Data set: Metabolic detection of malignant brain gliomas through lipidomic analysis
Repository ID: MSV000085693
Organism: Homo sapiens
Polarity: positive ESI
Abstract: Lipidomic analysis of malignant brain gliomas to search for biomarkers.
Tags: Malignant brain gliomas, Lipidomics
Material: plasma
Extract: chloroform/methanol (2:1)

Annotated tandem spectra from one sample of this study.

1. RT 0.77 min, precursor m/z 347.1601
strong (>30%): 241.0969 [C14H13N2O2+] 255.1125 [C15H15N2O2+ (C3H8O3 lost)] 283.1076 [C16H15N2O3+ (C2H8O2 lost)] 315.1337 [C17H19N2O4+ (CH4O lost)]
medium (5-30%): 59.0612 [C2H7N2+] 74.0971 [C4H12N+] 120.0810 [C8H10N+] 213.1017 [C13H13N2O+] 226.0729 [C10H12NO5+] 227.1173 [C14H15N2O+] 229.0970 [C13H13N2O2+] 240.0888 [C11H14NO5+] 242.1004 256.1163 284.1110 297.1233 [C17H17N2O3+ (CH6O2 lost)] 316.1370 347.1601 [C18H23N2O5+ (precursor)]
-> Likely formula C18H22N2O5 ([M+H]+, ion C18H23N2O5+). Confidence 0.96.

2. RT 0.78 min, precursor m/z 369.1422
strong (>30%): 59.0612 [C2H7N2+] 337.1156 [C17H18N2NaO4+ (CH4O lost)] 369.1419 [C18H22N2NaO5+ (precursor)]
medium (5-30%): 74.0971 [C4H12N+] 85.0289 [C4H5O2+] 88.1126 [C5H14N+] 114.0665 338.1194
weak (<5%): 121.0649 [C8H9O+] 135.0805 [C9H11O+]
-> Likely formula C18H22N2O5 ([M+Na]+, ion C18H22N2NaO5+). Another ion of the same compound would help confirm this. Confidence 0.91.

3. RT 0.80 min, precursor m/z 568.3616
strong (>30%): 104.1074 [C5H14NO+] 184.0733
medium (5-30%): 59.0612 60.0816 [C3H10N+] 86.0970 [C5H12N+] 125.0000 [C2H6O4P+] 518.3243 [C26H49NO7P+ (CH6O2 lost)] 536.3347 [C26H51NO8P+ (CH4O lost)] 550.3506 [C27H53NO8P+ (H2O lost)] 568.3624 [C27H55NO9P+ (precursor)]
weak (<5%): 185.0770
-> Likely formula C27H54NO9P ([M+H]+, ion C27H55NO9P+). Likely class: Glycerophospholipids. Confidence 0.99.
Chance of each structure for C27H54NO9P [M+H]+: COC(=O)CCCCCCCCCCCCCCCCC(=O)OCC(O)COP(=O)([O-])OCC[N+](C)(C)C (in silico), p=0.14 | other, p=0.86

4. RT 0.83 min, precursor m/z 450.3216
strong (>30%): 74.0971 414.3000 [C26H40NO3+ (2 H2O lost)]
medium (5-30%): 59.0612 76.0400 [C2H6NO2+] 81.0705 [C6H9+] 107.0859 [C8H11+] 135.1169 [C10H15+] 147.1167 [C11H15+] 149.1325 [C11H17+] 158.0812 [C7H12NO3+] 161.1322 [C12H17+] 175.1480 [C13H19+] 201.1637 [C15H21+] 215.1794 [C16H23+] 321.2573 [C24H33+] 339.2680 [C24H35O+] 415.3032 432.3108 [C26H42NO4+ (H2O lost)]
-> Putatively Glycoursodeoxycholic acid (C26H43NO5, [M+H]+): C(=O)(O)CN=C(O)CCC(C)C1CCC2C3C(O)CC4CC(O)CCC4(C)C3CCC12C The spectrum does not separate it from glycodeoxycholic acid (CC(CCC(=O)NCC(=O)O)C1CCC2C3CCC4CC(O)CCC4(C)C3CC(O)C12C).

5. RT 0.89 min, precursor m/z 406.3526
strong (>30%): 300.2896 [C18H38NO2+] 406.3525 [C22H48NO5+ (precursor)]
medium (5-30%): 70.0659 [C4H8N+] 146.1175 [C7H16NO2+] 256.2631 [C16H34NO+] 344.3156 [C20H42NO3+ (C2H6O2 lost)]
weak (<5%): 57.0707 [C4H9+] 71.0861 [C5H11+] 84.0813 [C5H10N+] 86.0971 [C5H12N+] 88.0762 [C4H10NO+] 102.0917 [C5H12NO+] 132.1019 [C6H14NO2+] 212.2369 [C14H30N+] 257.2668 301.2927 332.1359 345.3193
-> Composition C22H48NO5+; not identified further. Likely class: Organonitrogen compounds. Confidence 0.98.

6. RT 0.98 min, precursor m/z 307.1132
strong (>30%): 132.0657 [C5H10NO3+] 146.0813 [C6H12NO3+] 160.0604 [C6H10NO4+] 174.0761 [C7H12NO4+] 307.1134 [C11H19N2O8+ (precursor)]
medium (5-30%): 59.0499 [C3H7O+] 74.0608 [C3H8NO+] 86.0606 [C4H8NO+] 88.0399 [C3H6NO2+] 102.0554 [C4H8NO2+] 114.0554 [C5H8NO2+] 128.0707 [C6H10NO2+] 149.0233 [C8H5O3+]
weak (<5%): 100.0762 [C5H10NO+] 161.0641 175.0797 261.1084 [C10H17N2O6+ (CH2O2 lost)]
-> Likely formula C11H18N2O8 ([M+H]+, ion C11H19N2O8+). Likely class: Carboxylic acids and derivatives. Confidence 0.99.
Chance of each structure for C11H18N2O8 [M+H]+: CC(C(=O)O)N(CCN(CC(=O)O)CC(=O)O)CC(=O)O, p=0.14 | COC(=O)CN(CCN(CC(=O)O)CC(=O)O)CC(=O)O (in silico), p=0.04 | CC(CN(CC(=O)O)CC(=O)O)N(CC(=O)O)CC(=O)O, p=0.03 | other, p=0.79

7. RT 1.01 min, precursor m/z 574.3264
strong (>30%): 104.1074 [C5H14NO+] 184.0733
medium (5-30%): 59.0612 60.0816 [C3H10N+] 86.0970 [C5H12N+] 125.0000 542.3248 574.3267 [C26H54ClNO8P+ (precursor)]
-> Composition C26H54ClNO8P+; not identified further. Likely class: Glycerophospholipids. Confidence 0.90.
Chance of each structure for C26H54ClNO8P [M]+: CCCCCCCCC(O)C(Cl)CCCCCCCC(=O)OC(CO)CO[P+]([O-])(O)OCC[N+](C)(C)C, p=0.14 | other, p=0.86

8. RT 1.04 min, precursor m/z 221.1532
strong (>30%): 57.0707 [C4H9+] 165.0910 [C10H13O2+ (C4H8 lost)]
medium (5-30%): 119.0858 [C9H11+] 137.0598 [C8H9O2+ (C6H12 lost)] 137.0961 [C9H13O+ (C5H8O lost)] 147.0805 [C10H11O+ (C4H10O lost)] 151.0754 [C9H11O2+ (C5H10 lost)] 221.1534 [C14H21O2+ (precursor)]
-> Composition C14H21O2+; not identified further. Confidence 1.00.

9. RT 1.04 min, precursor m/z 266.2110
strong (>30%): 116.1436
medium (5-30%): 57.0706 [C4H9+] 67.0551 [C5H7+] 69.0706 [C5H9+] 71.0861 [C5H11+] 81.0707 [C6H9+] 95.0860 [C7H11+] 119.0859 [C9H11+] 123.0806 [C8H11O+] 133.0649 [C9H9O+] 133.1012 [C10H13+] 149.0236 151.0756 [C9H11O2+] 165.0912 [C10H13O2+] 193.1226 [C12H17O2+ (C4H11N lost)] 223.1327 224.1359 266.2122 [C16H28NO2+ (precursor)]
-> Composition C16H28NO2+; not identified further. Confidence 0.96.

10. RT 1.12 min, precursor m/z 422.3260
strong (>30%): 59.0612 85.0290 [C4H5O2+] 422.3262 [C25H44NO4+ (precursor)]
medium (5-30%): 60.0815 [C3H10N+] 67.0550 [C5H7+] 69.0704 [C5H9+] 74.0971 [C4H12N+] 79.0549 [C6H7+] 81.0706 [C6H9+] 93.0702 [C7H9+] 95.0860 [C7H11+] 109.1016 [C8H13+] 144.1023 [C7H14NO2+] 349.0967
weak (<5%): 88.1128 [C5H14N+] 123.1167 [C9H15+] 133.1015 [C10H13+] 184.0732
-> Composition C25H44NO4+; not identified further. Likely class: Fatty Acyls. Confidence 1.00.

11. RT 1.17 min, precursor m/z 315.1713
strong (>30%): 203.0468 [C8H12O4P+] 259.1093 [C12H20O4P+ (C4H8 lost)]
medium (5-30%): 57.0698 [C4H9+] 119.0858 [C9H11+] 147.1169 [C11H15+] 260.1124 315.1700 [C16H28O4P+ (precursor)]
weak (<5%): 59.0603 117.0702 [C9H9+] 204.0500
-> Likely formula C16H27O4P ([M+H]+, ion C16H28O4P+). Likely class: Organic phosphoric acids and derivatives. Confidence 0.96.
Chance of each structure for C16H27O4P [M+H]+: COP(=O)(OC)Oc1ccc(C(C)(C)C)cc1C(C)(C)C (in silico), p=0.19 | other, p=0.81

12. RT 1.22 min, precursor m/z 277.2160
strong (>30%): 67.0550 [C5H7+] 79.0549 [C6H7+] 81.0706 [C6H9+] 93.0704 [C7H9+] 107.0860 [C8H11+] 277.2161 [C18H29O2+ (precursor)]
medium (5-30%): 69.0706 [C5H9+] 81.0342 [C5H5O+] 91.0547 [C7H7+] 95.0497 [C6H7O+] 95.0861 [C7H11+] 105.0703 [C8H9+] 121.1014 [C9H13+] 135.1170 [C10H15+] 147.1169 [C11H15+] 149.1328 [C11H17+] 151.1118 [C10H15O+] 161.1328 [C12H17+]
-> Composition C18H29O2+; not identified further. Confidence 1.00.

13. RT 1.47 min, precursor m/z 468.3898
strong (>30%): 89.0603 133.0861 283.1751 [C12H27O7+]
medium (5-30%): 104.1074 133.1009 [C10H13+] 177.1120 284.1785
weak (<5%): 184.0735 451.3629 [C24H51O7+ (NH3 lost)]
-> Likely formula C24H50O7 ([M+NH4]+, ion C24H54NO7+). Likely class: Organooxygen compounds. Confidence 0.97.
Chance of each structure for C24H50O7 [M+NH4]+: Hexaethylene glycol monododecyl ether, CCCCCCCCCCCCOCCOCCOCCOCCOCCOCCO, p=0.18 | CCCCCCCCCCC(C)OCCOCCOCCOCCOCCOCCO (in silico), p=0.05 | CC(C)CC(C)CC(CC(C)C)OCCOCCOCCOCCOCCOCCO, p=0.04 | other, p=0.73

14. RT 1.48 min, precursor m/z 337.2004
strong (>30%): 81.0706 [C6H9+] 111.0809 [C7H11O+] 133.1014 [C10H13+] 149.0962 [C10H13O+] 171.1019 [C9H15O3+]
medium (5-30%): 57.0708 [C4H9+] 67.0550 [C5H7+] 69.0707 [C5H9+] 79.0549 [C6H7+] 83.0863 [C6H11+] 85.0290 [C4H5O2+] 85.0654 [C5H9O+] 93.0705 [C7H9+] 95.0860 [C7H11+] 109.0652 [C7H9O+] 127.0756 [C7H11O2+] 153.0910 [C9H13O2+] 189.1120 [C9H17O4+]
-> Likely formula C19H28O5 ([M+H]+, ion C19H29O5+). Confidence 0.93.

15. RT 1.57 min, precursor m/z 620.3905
strong (>30%): 184.0733
medium (5-30%): 86.0971 [C5H12N+] 104.1075 [C5H14NO+] 125.0001 [C2H6O4P+] 620.3926 [C31H59NO9P+ (precursor)]
-> Composition C31H59NO9P+; not identified further. Likely class: Glycerophospholipids. Confidence 0.99.

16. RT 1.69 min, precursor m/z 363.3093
strong (>30%): 57.0707 [C4H9+] 89.0602 133.0860 195.1229 [C8H19O5+] 201.1485
medium (5-30%): 67.0550 [C5H7+] 71.0863 [C5H11+] 85.1018 [C6H13+] 95.0860 [C7H11+] 109.1016 [C8H13+] 127.1115 [C8H15O+] 151.0966 [C6H15O4+] 202.1521 251.1979 327.2511
weak (<5%): 81.0706 [C6H9+] 177.1126 279.2314 [C18H31O2+ (C2H12O3 lost)]
-> Composition C20H43O5+; not identified further. Likely class: Organooxygen compounds. Confidence 0.99.

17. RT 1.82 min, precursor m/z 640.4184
strong (>30%): 184.0734
medium (5-30%): 86.0970 [C5H12N+] 125.0001 [C2H6O4P+] 608.3919 [C30H59NO9P+ (CH4O lost)]
weak (<5%): 609.3955
-> Likely formula C31H62NO10P ([M+H]+, ion C31H63NO10P+). Likely class: Glycerophospholipids. Confidence 0.96.
Chance of each structure for C31H62NO10P [M+H]+: CCCCCCCCCCCCCCCC(=O)OCC(COP(=O)([O-])OCC[N+](C)(C)C)OC(=O)CCCC(OC)OC, p=0.20 | COC(=O)CCCCCCCCCCCCCCCOCC(COP(=O)([O-])OCC[N+](C)(C)C)OCCCCC(=O)OC, p=0.04 | other, p=0.76

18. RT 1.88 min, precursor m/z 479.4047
strong (>30%): 59.0612 [C2H7N2+] 88.1127 [C5H14N+]
medium (5-30%): 86.0970 [C5H12N+] 89.1162 102.1282 [C6H16N+] 184.0737
-> Composition C25H55N2O6+; not identified further. Another ion of the same compound would help confirm this. Confidence 0.91.

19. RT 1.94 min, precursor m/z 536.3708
strong (>30%): 59.0612 74.0972 [C4H12N+] 86.0970 [C5H12N+] 104.1075 [C5H14NO+] 184.0734 536.3716 [C27H55NO7P+ (precursor)]
medium (5-30%): 60.0817 [C3H10N+] 95.0864 [C7H11+] 105.1111 125.0003 [C2H6O4P+]
weak (<5%): 88.1126 [C5H14N+] 501.3963
-> lysophosphatidylcholine; LPC 19:1; C27H54NO7P; [M+H]+.

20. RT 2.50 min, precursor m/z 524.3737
strong (>30%): 59.0612 104.1075 [C5H14NO+] 184.0734 524.3708 [C26H55NO7P+ (precursor)]
medium (5-30%): 60.0816 86.0970 [C5H12N+] 125.0000 [C2H6O4P+] 506.3611 [C26H53NO6P+ (H2O lost)]
-> Lipid LPC 18:0 (C26H54NO7P, [M+H]+), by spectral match.

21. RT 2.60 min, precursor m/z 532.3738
strong (>30%): 59.0612 104.1075 [C5H14NO+] 328.2765 473.3005 [C23H47NaO6P+ (C3H9N lost)] 532.3740 [C26H56NNaO6P+ (precursor)]
medium (5-30%): 62.0607 [C2H8NO+] 74.0971 [C4H12N+] 86.0971 [C5H12N+] 88.1127 [C5H14N+] 118.0423 119.0858 [C9H11+] 146.9820 [C2H5NaO4P+] 216.0637 329.2809 346.2880 474.3045 500.2905
-> Likely formula C26H56NO6P ([M+Na]+, ion C26H56NNaO6P+). Likely class: Glycerophospholipids. Confidence 0.97.

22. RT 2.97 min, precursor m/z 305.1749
strong (>30%): 105.0339 [C7H5O+] 113.0600 [C6H9O2+]
medium (5-30%): 57.0708 [C4H9+] 69.0342 [C4H5O+] 114.0634 127.1121 [C8H15O+] 305.1749 [C18H25O4+ (precursor)]
-> Composition C18H25O4+; not identified further. Possibly formed in the source. Confidence 0.99.

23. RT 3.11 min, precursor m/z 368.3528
strong (>30%): 336.3261 [C22H42NO+ (CH4O lost)] 368.3524 [C23H46NO2+ (precursor)]
medium (5-30%): 55.0551 [C4H7+] 57.0707 [C4H9+] 67.0550 [C5H7+] 69.0706 [C5H9+] 81.0707 [C6H9+] 83.0862 [C6H11+] 88.1127 [C5H14N+] 95.0861 [C7H11+] 97.1018 [C7H13+] 109.1017 [C8H13+] 111.1170 [C8H15+] 264.9879 324.0019 337.3310
weak (<5%): 59.0612 107.0859 [C8H11+]
-> Composition C23H46NO2+; not identified further. Confidence 0.99.

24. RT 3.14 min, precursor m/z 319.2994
strong (>30%): 67.0550 [C5H7+] 81.0705 [C6H9+] 95.0860 [C7H11+] 109.1017 [C8H13+] 319.2996 [C22H39O+ (precursor)]
medium (5-30%): 69.0706 [C5H9+] 79.0550 [C6H7+] 93.0704 [C7H9+] 107.0860 [C8H11+] 121.1012 [C9H13+] 123.1175 [C9H15+] 137.1326 [C10H17+] 301.2887 [C22H37+ (H2O lost)]
weak (<5%): 83.0862 [C6H11+] 97.0649 [C6H9O+] 135.1168 [C10H15+] 147.1166 [C11H15+] 291.0682
-> Composition C22H39O+; not identified further. Likely class: Fatty Acyls. Confidence 1.00.

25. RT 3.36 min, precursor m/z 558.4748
strong (>30%): 59.0612 69.0706 [C5H9+] 81.0705 [C6H9+] 83.0862 [C6H11+] 95.0860 [C7H11+] 97.1017 [C7H13+] 281.2476 [C18H33O2+] 299.2582 [C18H35O3+]
medium (5-30%): 57.0706 [C4H9+] 67.0549 [C5H7+] 71.0862 [C5H11+] 109.1016 [C8H13+] 111.1172 [C8H15+] 123.1172 [C9H15+] 133.1015 [C10H13+] 155.1431 [C10H19O+] 245.2263 [C18H29+] 263.2366 [C18H31O+]
-> Likely formula C32H60O6 ([M+NH4]+, ion C32H64NO6+). Likely class: Fatty Acyls. Confidence 0.92.

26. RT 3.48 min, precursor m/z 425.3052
strong (>30%): 81.0705 [C6H9+] 88.1127 95.0860 [C7H11+] 109.1016 [C8H13+] 167.0704 [C9H11O3+]
medium (5-30%): 67.0552 [C5H7+] 69.0706 [C5H9+] 93.0703 [C7H9+] 107.0860 [C8H11+] 121.1015 [C9H13+] 123.1169 [C9H15+] 135.1168 [C10H15+] 137.1327 [C10H17+] 141.0544 [C7H9O3+] 149.1326 [C11H17+] 163.1483 [C12H19+] 207.1015 [C12H15O3+] 425.3036 [C28H41O3+ (precursor)]
-> Likely formula C28H40O3 ([M+H]+, ion C28H41O3+). Likely class: Prenol lipids. Confidence 0.90.
Chance of each structure for C28H40O3 [M+H]+: COC1=CC(=O)C(C)=C(CC=C(C)CCC=C(C)CCC=C(C)CCC=C(C)C)C1=O, p=0.45 | COC1=CC(=O)C(CC=C(C)CCC=C(C)CCC=C(C)CCC=C(C)C)=C(C)C1=O (in silico), p=0.03 | other, p=0.52

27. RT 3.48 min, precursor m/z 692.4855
strong (>30%): 184.0734
medium (5-30%): 86.0970 [C5H12N+] 125.0000 [C2H6O4P+] 692.4863 [C36H71NO9P+ (precursor)]
-> Composition C36H71NO9P+; not identified further. Likely class: Glycerophospholipids. Confidence 0.97.

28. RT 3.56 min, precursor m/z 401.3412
strong (>30%): 401.3414 [C27H45O2+ (precursor)]
medium (5-30%): 59.0612 81.0705 [C6H9+] 83.0862 [C6H11+] 95.0860 [C7H11+] 109.1015 [C8H13+] 175.1117 [C12H15O+] 365.3198 [C27H41+ (2 H2O lost)] 383.3304 [C27H43O+ (H2O lost)]
weak (<5%): 69.0706 [C5H9+] 93.0706 [C7H9+] 107.0858 [C8H11+] 121.1014 [C9H13+] 135.1167 [C10H15+] 145.1013 [C11H13+] 147.1166 [C11H15+] 157.1013 [C12H13+] 159.1169 [C12H15+]
-> Composition C27H45O2+; not identified further. Likely class: Steroids and steroid derivatives. Confidence 1.00.

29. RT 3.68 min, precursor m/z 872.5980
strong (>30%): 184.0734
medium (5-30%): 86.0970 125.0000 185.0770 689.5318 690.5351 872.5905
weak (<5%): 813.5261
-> No confident match or formula.
